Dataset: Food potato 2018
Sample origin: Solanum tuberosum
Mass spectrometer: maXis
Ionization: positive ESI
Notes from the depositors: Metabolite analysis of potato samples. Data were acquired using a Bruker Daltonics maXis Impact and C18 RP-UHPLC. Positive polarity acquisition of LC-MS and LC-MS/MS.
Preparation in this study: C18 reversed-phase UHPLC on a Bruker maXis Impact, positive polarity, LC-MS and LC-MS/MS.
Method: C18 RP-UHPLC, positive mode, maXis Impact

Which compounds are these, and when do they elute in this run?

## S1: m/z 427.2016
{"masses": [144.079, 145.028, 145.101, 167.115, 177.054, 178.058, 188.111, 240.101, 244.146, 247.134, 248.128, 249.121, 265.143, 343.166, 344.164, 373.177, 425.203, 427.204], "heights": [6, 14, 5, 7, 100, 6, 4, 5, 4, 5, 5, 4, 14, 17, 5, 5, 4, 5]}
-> Ion C20H31N2O8+, likely [M+H]+ of C20H30N2O8; structure open. Class: Cinnamic acids and derivatives. Confidence 0.92. It comes off at 1.9 min.
Fragment ions: 427.204 precursor; 373.177 C20H25N2O5+ (loss of 3 H2O); 343.166 C19H23N2O4+ (loss of CH8O4); 265.143 C15H21O4+ (loss of C5H10N2O4); 248.128 C14H18NO3+ (loss of C6H13NO5); 177.054 C10H9O3+; 145.101 C11H13+; 145.028 C9H5O2+; 144.079 C10H10N+
Ranked candidates for C20H30N2O8 [M+H]+: COc1cc(C=CC(=O)NCCCCNCC(=O)C(O)C(O)C(O)CO)ccc1O (in silico) (0.21); other (0.79)

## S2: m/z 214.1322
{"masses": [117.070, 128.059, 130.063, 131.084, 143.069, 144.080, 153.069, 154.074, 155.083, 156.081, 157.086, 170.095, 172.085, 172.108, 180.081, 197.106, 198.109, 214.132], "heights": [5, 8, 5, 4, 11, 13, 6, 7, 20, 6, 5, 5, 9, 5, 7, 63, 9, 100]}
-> Ion C13H16N3+, likely [M+H]+ of C13H15N3; structure open. Confidence 0.99. It comes off at 3.6 min.
Fragment ions: 214.132 precursor; 197.106 C13H13N2+ (loss of NH3); 172.085 C10H10N3+ (loss of C3H6); 170.095 C12H12N+ (loss of CH4N2); 156.081 C11H10N+ (loss of C2H6N2); 153.069 C12H9+ (loss of CH7N3); 144.080 C10H10N+ (loss of C3H6N2); 131.084 C10H11+ (loss of C3H5N3); 117.070 C9H9+ (loss of C4H7N3)

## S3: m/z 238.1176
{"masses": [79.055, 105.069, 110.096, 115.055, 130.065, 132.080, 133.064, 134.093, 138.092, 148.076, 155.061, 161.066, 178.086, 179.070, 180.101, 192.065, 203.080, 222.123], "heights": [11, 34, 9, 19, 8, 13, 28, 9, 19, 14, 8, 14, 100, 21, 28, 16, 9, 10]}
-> The ion is C11H16N3O3+. This ion alone may not settle the call. Confidence 0.91. It comes off at 1.3 min.
Fragment ions: 203.080 C11H11N2O2+ (loss of H2O + NH3); 192.065 C10H10NO3+ (loss of CH6N2); 180.101 C10H14NO2+ (loss of CH2N2O); 179.070 C10H11O3+ (loss of CH5N3); 178.086 C10H12NO2+ (loss of CH4N2O); 155.061 C10H7N2+ (loss of CH9NO3); 148.076 C9H10NO+ (loss of C2H6N2O2); 138.092 C8H12NO+ (loss of C3H4N2O2); 134.093 C4H12N3O2+ (loss of C7H4O); 133.064 C9H9O+ (loss of C2H7N3O2); 132.080 C9H10N+ (loss of C2H6N2O3); 130.065 C9H8N+ (loss of C2H8N2O3); 115.055 C9H7+ (loss of C2H9N3O3); 110.096 C7H12N+ (loss of C4H4N2O3); 105.069 C8H9+ (loss of C3H7N3O3); 79.055 C6H7+ (loss of C5H9N3O3)

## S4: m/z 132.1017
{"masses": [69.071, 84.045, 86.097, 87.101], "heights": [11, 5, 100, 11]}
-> The ion is C6H14NO2+. Class: Carboxylic acids and derivatives. May be an in-source fragment. Confidence 1.00. It comes off at 0.3 min.
Fragment ions: 86.097 C5H12N+ (loss of CH2O2); 84.045 C4H6NO+ (loss of C2H8O)

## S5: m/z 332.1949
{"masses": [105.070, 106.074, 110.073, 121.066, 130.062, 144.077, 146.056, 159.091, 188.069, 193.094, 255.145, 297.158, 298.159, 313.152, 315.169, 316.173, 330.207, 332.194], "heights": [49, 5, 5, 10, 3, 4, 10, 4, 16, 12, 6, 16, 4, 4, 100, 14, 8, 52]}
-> The ion is C18H26N3O3+. Confidence 0.94. It comes off at 2.4 min.
Fragment ions: 332.194 precursor; 315.169 C18H23N2O3+ (loss of NH3); 297.158 C18H21N2O2+ (loss of H2O + NH3); 188.069 C11H10NO2+ (loss of C7H16N2O); 146.056 C4H8N3O3+ (loss of C14H18); 121.066 C8H9O+; 105.070 C8H9+

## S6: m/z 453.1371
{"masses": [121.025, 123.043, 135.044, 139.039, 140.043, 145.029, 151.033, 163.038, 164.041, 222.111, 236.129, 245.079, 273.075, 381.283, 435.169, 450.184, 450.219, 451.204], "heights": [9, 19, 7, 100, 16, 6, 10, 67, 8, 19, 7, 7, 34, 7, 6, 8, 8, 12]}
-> Ion C21H25O11+, likely [M+H]+ of C21H24O11; structure open. Class: Flavonoids. Confidence 0.95. It comes off at 2.2 min.
Fragment ions: 273.075 C15H13O5+ (loss of C6H12O6); 245.079 C14H13O4+; 163.038 C9H7O3+; 145.029 C9H5O2+; 139.039 C7H7O3+; 135.044 C8H7O2+; 123.043 C7H7O2+

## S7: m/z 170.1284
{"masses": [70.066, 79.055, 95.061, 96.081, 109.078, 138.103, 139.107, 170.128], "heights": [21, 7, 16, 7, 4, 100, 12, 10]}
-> Ion C8H16N3O+, likely [M+H]+ of C8H15N3O; structure open. Confidence 0.97. It comes off at 0.7 min.
Fragment ions: 170.128 precursor; 138.103 C7H12N3+ (loss of CH4O); 96.081 C6H10N+ (loss of C2H6N2O); 95.061 C5H7N2+ (loss of C3H9NO); 79.055 C6H7+ (loss of C2H9N3O); 70.066 C4H8N+ (loss of C4H8N2O)

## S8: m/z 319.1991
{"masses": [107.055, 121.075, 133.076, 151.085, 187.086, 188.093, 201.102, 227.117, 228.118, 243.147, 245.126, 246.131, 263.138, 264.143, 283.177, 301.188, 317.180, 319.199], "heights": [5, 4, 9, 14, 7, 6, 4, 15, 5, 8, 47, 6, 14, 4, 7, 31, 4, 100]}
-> Ion C18H27N2O3+, likely [M+H]+ of C18H26N2O3; structure open. Confidence 0.94. It comes off at 3.0 min.
Fragment ions: 319.199 precursor; 263.138 C14H19N2O3+ (loss of C4H8); 245.126 C14H17N2O2+ (loss of C4H10O); 243.147 C15H19N2O+ (loss of C3H8O2); 201.102 C12H13N2O+ (loss of C6H14O2); 187.086 C11H11N2O+ (loss of C7H16O2); 151.085 C8H11N2O+ (loss of C10H16O2); 133.076 C8H9N2+ (loss of C10H18O3); 121.075 C7H9N2+ (loss of C11H18O3)

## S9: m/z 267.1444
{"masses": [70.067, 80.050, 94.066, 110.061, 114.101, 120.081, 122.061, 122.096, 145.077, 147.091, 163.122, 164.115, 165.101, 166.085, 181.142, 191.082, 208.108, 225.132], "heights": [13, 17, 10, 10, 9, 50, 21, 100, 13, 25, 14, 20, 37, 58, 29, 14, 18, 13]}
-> Ion C12H19N4O3+, likely [M+H]+ of C12H18N4O3; structure open. Confidence 0.77. It comes off at 1.1 min.
Fragment ions: 225.132 C10H17N4O2+ (loss of C2H2O); 208.108 C10H14N3O2+ (loss of C2H5NO); 191.082 C10H11N2O2+ (loss of C2H8N2O); 166.085 C9H12NO2+ (loss of C3H7N3O); 165.101 C9H13N2O+ (loss of C3H6N2O2); 163.122 C10H15N2+ (loss of C2H4N2O3); 147.091 C9H11N2+ (loss of C3H8N2O3); 145.077 C9H9N2+ (loss of C3H10N2O3); 122.096 C8H12N+ (loss of C4H7N3O3); 122.061 C7H8NO+ (loss of C5H11N3O2); 120.081 C8H10N+ (loss of C4H9N3O3); 114.101 C5H12N3+ (loss of C7H7NO3); 110.061 C6H8NO+ (loss of C6H11N3O2); 94.066 C6H8N+ (loss of C6H11N3O3); 80.050 C5H6N+ (loss of C7H13N3O3)

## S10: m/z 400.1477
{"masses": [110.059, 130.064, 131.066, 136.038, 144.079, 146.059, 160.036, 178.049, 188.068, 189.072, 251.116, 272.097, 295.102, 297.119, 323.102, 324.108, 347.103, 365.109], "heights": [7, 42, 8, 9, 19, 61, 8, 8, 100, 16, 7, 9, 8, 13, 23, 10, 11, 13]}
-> Ion C20H22N3O6+, likely [M+H]+ of C20H21N3O6; structure open. Class: Carboxylic acids and derivatives. Confidence 0.91. It comes off at 3.3 min.
Fragment ions: 347.103 C20H15N2O4+ (loss of 2 H2O + NH3); 323.102 C18H15N2O4+ (loss of C2H7NO2); 251.116 C16H15N2O+ (loss of C4H7NO5); 178.049 C9H8NO3+; 160.036 C4H6N3O4+; 146.059 C9H8NO+; 144.079 C10H10N+; 136.038 C7H6NO2+; 130.064 C9H8N+; 110.059 C6H8NO+

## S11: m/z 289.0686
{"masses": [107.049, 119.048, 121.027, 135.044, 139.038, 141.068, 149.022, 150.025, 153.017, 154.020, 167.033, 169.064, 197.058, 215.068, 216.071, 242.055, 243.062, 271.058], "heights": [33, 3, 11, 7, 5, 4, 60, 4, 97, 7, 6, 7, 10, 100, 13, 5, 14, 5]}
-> Ion C15H13O6+, likely [M+H]+ of C15H12O6; structure open. Confidence 1.00. It comes off at 2.8 min.
Fragment ions: 271.058 C15H11O5+ (loss of H2O); 243.062 C14H11O4+ (loss of CH2O2); 215.068 C13H11O3+ (loss of C2H2O3); 197.058 C13H9O2+ (loss of C2H4O4); 169.064 C12H9O+ (loss of C3H4O5); 167.033 C8H7O4+ (loss of C7H6O2); 153.017 C7H5O4+ (loss of C8H8O2); 149.022 C8H5O3+ (loss of C7H8O3); 139.038 C7H7O3+ (loss of C8H6O3); 135.044 C8H7O2+ (loss of C7H6O4); 121.027 C7H5O2+ (loss of C8H8O4); 107.049 C7H7O+ (loss of C8H6O5)
Ranked candidates for C15H12O6 [M+H]+: Dihydrokaempferol, O=C1c2c(O)cc(O)cc2OC(c2ccc(O)cc2)C1O (0.23); 2-hydroxy-2,3-dihydrogenistein, O=C1c2c(O)cc(O)cc2OC(O)C1c1ccc(O)cc1 (0.04); other (0.73)

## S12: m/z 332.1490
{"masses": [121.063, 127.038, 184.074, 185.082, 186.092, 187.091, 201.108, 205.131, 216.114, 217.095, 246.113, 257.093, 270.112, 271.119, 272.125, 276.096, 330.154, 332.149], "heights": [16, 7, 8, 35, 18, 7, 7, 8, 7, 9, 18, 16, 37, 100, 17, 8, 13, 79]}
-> The ion is C18H22NO5+. Confidence 0.91. It comes off at 0.6 min.
Fragment ions: 332.149 precursor; 272.125 C16H18NO3+ (loss of C2H4O2); 270.112 C16H16NO3+ (loss of C2H6O2); 246.113 C14H16NO3+ (loss of C4H6O2); 186.092 C12H12NO+ (loss of C6H10O4); 185.082 C9H13O4+ (loss of C9H9NO); 184.074 C12H10NO+ (loss of C6H12O4); 127.038 C6H7O3+; 121.063 C8H9O+

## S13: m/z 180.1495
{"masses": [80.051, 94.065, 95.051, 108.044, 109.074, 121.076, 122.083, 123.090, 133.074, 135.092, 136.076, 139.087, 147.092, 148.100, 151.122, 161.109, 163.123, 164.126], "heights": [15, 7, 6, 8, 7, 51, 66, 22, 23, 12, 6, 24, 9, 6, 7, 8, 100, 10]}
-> Ion C10H18N3+, likely [M+H]+ of C10H17N3; structure open. Confidence 0.95. It comes off at 0.8 min.
Fragment ions: 163.123 C10H15N2+ (loss of NH3); 151.122 C9H15N2+ (loss of CH3N); 135.092 C8H11N2+ (loss of C2H7N); 121.076 C7H9N2+ (loss of C3H9N); 94.065 C6H8N+ (loss of C4H10N2)

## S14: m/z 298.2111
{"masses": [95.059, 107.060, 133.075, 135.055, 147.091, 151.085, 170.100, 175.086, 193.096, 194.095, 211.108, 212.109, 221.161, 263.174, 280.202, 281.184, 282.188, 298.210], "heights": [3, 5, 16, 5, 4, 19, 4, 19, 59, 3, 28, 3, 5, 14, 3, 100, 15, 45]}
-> The ion is C15H28N3O3+. Confidence 0.99. It comes off at 2.1 min.
Fragment ions: 298.210 precursor; 281.184 C15H25N2O3+ (loss of NH3); 263.174 C15H23N2O2+ (loss of H2O + NH3); 211.108 C10H15N2O3+ (loss of C5H13N); 151.085 C8H11N2O+ (loss of C7H17NO2); 135.055 C7H7N2O+ (loss of C8H21NO2); 133.075 C8H9N2+ (loss of C7H19NO3); 107.060 C6H7N2+ (loss of C9H21NO3)

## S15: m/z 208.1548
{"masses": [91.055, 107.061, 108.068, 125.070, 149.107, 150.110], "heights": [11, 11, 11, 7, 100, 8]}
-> Ion C10H18N5+, likely [M+H]+ of C10H17N5; structure open. Confidence 0.90. It comes off at 1.1 min.
Fragment ions: 149.107 C9H13N2+ (loss of CH5N3); 107.061 C6H7N2+ (loss of C4H11N3); 91.055 C7H7+ (loss of C3H11N5)

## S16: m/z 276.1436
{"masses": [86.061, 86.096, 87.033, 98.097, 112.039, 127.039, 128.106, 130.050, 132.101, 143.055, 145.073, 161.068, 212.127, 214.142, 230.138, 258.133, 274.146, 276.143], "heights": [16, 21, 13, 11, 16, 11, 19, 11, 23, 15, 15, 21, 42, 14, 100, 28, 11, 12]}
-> The ion is C12H22NO6+. Class: Carboxylic acids and derivatives. Confidence 0.93. It comes off at 0.4 min.
Fragment ions: 276.143 precursor; 258.133 C12H20NO5+ (loss of H2O); 230.138 C11H20NO4+ (loss of CH2O2); 214.142 C11H20NO3+ (loss of CH2O3); 212.127 C11H18NO3+ (loss of CH2O2 + H2O); 132.101 C6H14NO2+ (loss of C6H8O4); 130.050 C5H8NO3+ (loss of C7H14O3); 128.106 C7H14NO+ (loss of C5H8O5); 127.039 C6H7O3+ (loss of C6H15NO3); 112.039 C5H6NO2+ (loss of C7H16O4); 98.097 C6H12N+ (loss of C6H10O6); 86.096 C5H12N+ (loss of C7H10O6); 86.061 C4H8NO+ (loss of C8H14O5)
Ranked candidates for C12H23NO7 [M+H-H2O]+: CC(C)CC(NC(C=O)C(O)C(O)C(O)CO)C(=O)O (0.30); CC(C)CC(NCC(=O)C(O)C(O)C(O)CO)C(=O)O (0.05); CCC(C)C(NC(C=O)C(O)C(O)C(O)CO)C(=O)O (in silico) (0.03); other (0.62)

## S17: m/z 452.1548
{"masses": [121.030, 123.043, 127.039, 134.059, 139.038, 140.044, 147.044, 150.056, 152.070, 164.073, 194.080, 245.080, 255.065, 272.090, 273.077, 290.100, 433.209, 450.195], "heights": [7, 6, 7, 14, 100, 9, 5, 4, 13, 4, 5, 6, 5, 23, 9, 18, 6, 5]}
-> The ion is C21H26NO10+. Class: Flavonoids. Confidence 0.99. It comes off at 1.1 min.
Fragment ions: 290.100 C15H16NO5+ (loss of C6H10O5); 273.077 C15H13O5+ (loss of C6H13NO5); 272.090 C15H14NO4+ (loss of C6H12O6); 255.065 C15H11O4+ (loss of C6H15NO6); 245.080 C14H13O4+; 194.080 C10H12NO3+; 152.070 C8H10NO2+; 150.056 C8H8NO2+; 147.044 C9H7O2+; 139.038 C7H7O3+; 134.059 C8H8NO+; 127.039 C6H7O3+; 123.043 C7H7O2+; 121.030 C7H5O2+

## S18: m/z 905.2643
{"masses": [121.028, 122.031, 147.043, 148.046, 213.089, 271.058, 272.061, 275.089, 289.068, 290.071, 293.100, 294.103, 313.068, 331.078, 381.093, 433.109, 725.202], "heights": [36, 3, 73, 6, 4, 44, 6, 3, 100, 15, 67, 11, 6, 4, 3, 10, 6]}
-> Ion C42H49O22+, likely [M+H]+ of C42H48O22; structure open. Confidence 0.93. It comes off at 3.3 min.
Fragment ions: 725.202 C36H37O16+ (loss of C6H12O6); 313.068 C17H13O6+; 293.100 C15H17O6+; 289.068 C15H13O6+; 271.058 C15H11O5+; 213.089 C14H13O2+; 147.043 C9H7O2+; 121.028 C7H5O2+
Ranked candidates for C42H48O22 [M+H]+: CC1OC(OCC2OC(OC3=C(c4ccc(O)c(O)c4)OC4=CC(O)C=C(OC5OC(CO)C(O)C(O)C5O)C4=C3)C(O)C(O)C2O)C(O)C(O)C1OC(=O)C=Cc1ccc(O)cc1 (in silico) (0.13); other (0.87)
